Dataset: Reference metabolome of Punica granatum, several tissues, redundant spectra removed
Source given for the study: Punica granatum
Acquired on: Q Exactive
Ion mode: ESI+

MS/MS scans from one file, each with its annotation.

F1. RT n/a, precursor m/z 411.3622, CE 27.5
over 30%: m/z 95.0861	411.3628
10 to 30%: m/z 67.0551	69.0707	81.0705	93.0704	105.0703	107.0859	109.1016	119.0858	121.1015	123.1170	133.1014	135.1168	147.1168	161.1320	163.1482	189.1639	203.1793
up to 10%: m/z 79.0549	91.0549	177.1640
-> The ion is C29H47O+.
Peak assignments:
- 67.0551: C5H7+
- 69.0707: C5H9+
- 79.0549: C6H7+
- 81.0705: C6H9+
- 91.0549: C7H7+
- 93.0704: C7H9+
- 95.0861: C7H11+
- 105.0703: C8H9+
- 107.0859: C8H11+
- 109.1016: C8H13+
- 119.0858: C9H11+
- 121.1015: C9H13+
- 123.1170: C9H15+
- 133.1014: C10H13+
- 135.1168: C10H15+
- 147.1168: C11H15+
- 161.1320: C12H17+
- 163.1482: C12H19+
- 177.1640: C13H21+
- 189.1639: C14H21+
- 203.1793: C15H23+
- 411.3628: C29H47O+ (precursor)

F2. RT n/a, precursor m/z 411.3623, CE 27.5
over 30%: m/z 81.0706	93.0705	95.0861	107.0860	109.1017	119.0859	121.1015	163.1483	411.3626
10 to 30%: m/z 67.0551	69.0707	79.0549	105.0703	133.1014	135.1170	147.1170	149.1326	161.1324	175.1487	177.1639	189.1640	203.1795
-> The ion is C29H47O+.
Peak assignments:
- 67.0551: C5H7+
- 69.0707: C5H9+
- 79.0549: C6H7+
- 81.0706: C6H9+
- 93.0705: C7H9+
- 95.0861: C7H11+
- 105.0703: C8H9+
- 107.0860: C8H11+
- 109.1017: C8H13+
- 119.0859: C9H11+
- 121.1015: C9H13+
- 133.1014: C10H13+
- 135.1170: C10H15+
- 147.1170: C11H15+
- 149.1326: C11H17+
- 161.1324: C12H17+
- 163.1483: C12H19+
- 175.1487: C13H19+
- 177.1639: C13H21+
- 189.1640: C14H21+
- 203.1795: C15H23+
- 411.3626: C29H47O+ (precursor)

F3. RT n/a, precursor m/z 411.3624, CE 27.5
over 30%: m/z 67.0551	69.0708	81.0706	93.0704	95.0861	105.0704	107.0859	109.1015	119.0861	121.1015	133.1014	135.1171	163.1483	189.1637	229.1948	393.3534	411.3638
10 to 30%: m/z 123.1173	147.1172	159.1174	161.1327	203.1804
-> The ion is C29H47O+.
Peak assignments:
- 67.0551: C5H7+
- 69.0708: C5H9+
- 81.0706: C6H9+
- 93.0704: C7H9+
- 95.0861: C7H11+
- 105.0704: C8H9+
- 107.0859: C8H11+
- 109.1015: C8H13+
- 119.0861: C9H11+
- 121.1015: C9H13+
- 123.1173: C9H15+
- 133.1014: C10H13+
- 135.1171: C10H15+
- 147.1172: C11H15+
- 159.1174: C12H15+
- 161.1327: C12H17+
- 163.1483: C12H19+
- 189.1637: C14H21+
- 203.1804: C15H23+
- 229.1948: C17H25+
- 393.3534: C29H45+ (loss of H2O)
- 411.3638: C29H47O+ (precursor)

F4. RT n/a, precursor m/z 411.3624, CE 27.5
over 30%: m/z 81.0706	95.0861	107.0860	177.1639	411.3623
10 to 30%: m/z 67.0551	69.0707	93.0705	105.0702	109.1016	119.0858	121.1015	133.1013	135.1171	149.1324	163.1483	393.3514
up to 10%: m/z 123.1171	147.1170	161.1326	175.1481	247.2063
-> The ion is C29H47O+.
Peak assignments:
- 67.0551: C5H7+
- 69.0707: C5H9+
- 81.0706: C6H9+
- 93.0705: C7H9+
- 95.0861: C7H11+
- 105.0702: C8H9+
- 107.0860: C8H11+
- 109.1016: C8H13+
- 119.0858: C9H11+
- 121.1015: C9H13+
- 123.1171: C9H15+
- 133.1013: C10H13+
- 135.1171: C10H15+
- 147.1170: C11H15+
- 149.1324: C11H17+
- 161.1326: C12H17+
- 163.1483: C12H19+
- 175.1481: C13H19+
- 177.1639: C13H21+
- 247.2063: C17H27O+
- 393.3514: C29H45+ (loss of H2O)
- 411.3623: C29H47O+ (precursor)

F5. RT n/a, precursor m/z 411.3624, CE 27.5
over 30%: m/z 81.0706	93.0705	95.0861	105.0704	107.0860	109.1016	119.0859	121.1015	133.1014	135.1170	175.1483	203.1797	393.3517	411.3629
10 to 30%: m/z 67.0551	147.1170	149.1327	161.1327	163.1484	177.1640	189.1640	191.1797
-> The ion is C29H47O+.
Peak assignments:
- 67.0551: C5H7+
- 81.0706: C6H9+
- 93.0705: C7H9+
- 95.0861: C7H11+
- 105.0704: C8H9+
- 107.0860: C8H11+
- 109.1016: C8H13+
- 119.0859: C9H11+
- 121.1015: C9H13+
- 133.1014: C10H13+
- 135.1170: C10H15+
- 147.1170: C11H15+
- 149.1327: C11H17+
- 161.1327: C12H17+
- 163.1484: C12H19+
- 175.1483: C13H19+
- 177.1640: C13H21+
- 189.1640: C14H21+
- 191.1797: C14H23+
- 203.1797: C15H23+
- 393.3517: C29H45+ (loss of H2O)
- 411.3629: C29H47O+ (precursor)

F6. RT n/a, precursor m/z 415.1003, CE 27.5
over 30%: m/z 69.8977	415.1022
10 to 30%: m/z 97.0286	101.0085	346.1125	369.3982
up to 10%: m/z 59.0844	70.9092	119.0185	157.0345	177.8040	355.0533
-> No annotation.

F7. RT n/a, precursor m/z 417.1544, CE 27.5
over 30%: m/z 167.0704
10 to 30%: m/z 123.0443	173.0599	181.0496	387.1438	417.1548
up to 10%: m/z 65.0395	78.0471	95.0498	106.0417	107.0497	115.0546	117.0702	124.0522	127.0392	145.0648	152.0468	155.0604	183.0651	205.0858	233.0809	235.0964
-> The ion is C22H25O8+. Class: Furanoid lignans.
Chance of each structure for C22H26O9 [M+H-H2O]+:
- Ciwujiatone, COc1cc(C(=O)C2COC(c3cc(OC)c(O)c(OC)c3)C2CO)cc(OC)c1O, p=34%
- not listed, p=66%
Peak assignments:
- 117.0702: C9H9+
- 123.0443: C7H7O2+
- 127.0392: C6H7O3+
- 145.0648: C10H9O+
- 167.0704: C9H11O3+
- 173.0599: C11H9O2+
- 181.0496: C9H9O4+
- 233.0809: C13H13O4+
- 387.1438: C21H23O7+ (loss of CH2O)
- 417.1548: C22H25O8+ (precursor)

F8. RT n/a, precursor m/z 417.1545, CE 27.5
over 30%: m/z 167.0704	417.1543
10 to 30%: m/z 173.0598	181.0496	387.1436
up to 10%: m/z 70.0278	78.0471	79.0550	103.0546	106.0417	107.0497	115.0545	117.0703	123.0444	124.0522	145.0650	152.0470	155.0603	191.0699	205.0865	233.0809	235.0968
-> The ion is C22H25O8+. Class: Furanoid lignans.
Chance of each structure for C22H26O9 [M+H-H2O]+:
- Ciwujiatone, COc1cc(C(=O)C2COC(c3cc(OC)c(O)c(OC)c3)C2CO)cc(OC)c1O, p=34%
- not listed, p=66%
Peak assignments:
- 115.0545: C9H7+
- 117.0703: C9H9+
- 123.0444: C7H7O2+
- 145.0650: C10H9O+
- 167.0704: C9H11O3+
- 173.0598: C11H9O2+
- 181.0496: C9H9O4+
- 233.0809: C13H13O4+
- 235.0968: C13H15O4+
- 387.1436: C21H23O7+ (loss of CH2O)
- 417.1543: C22H25O8+ (precursor)
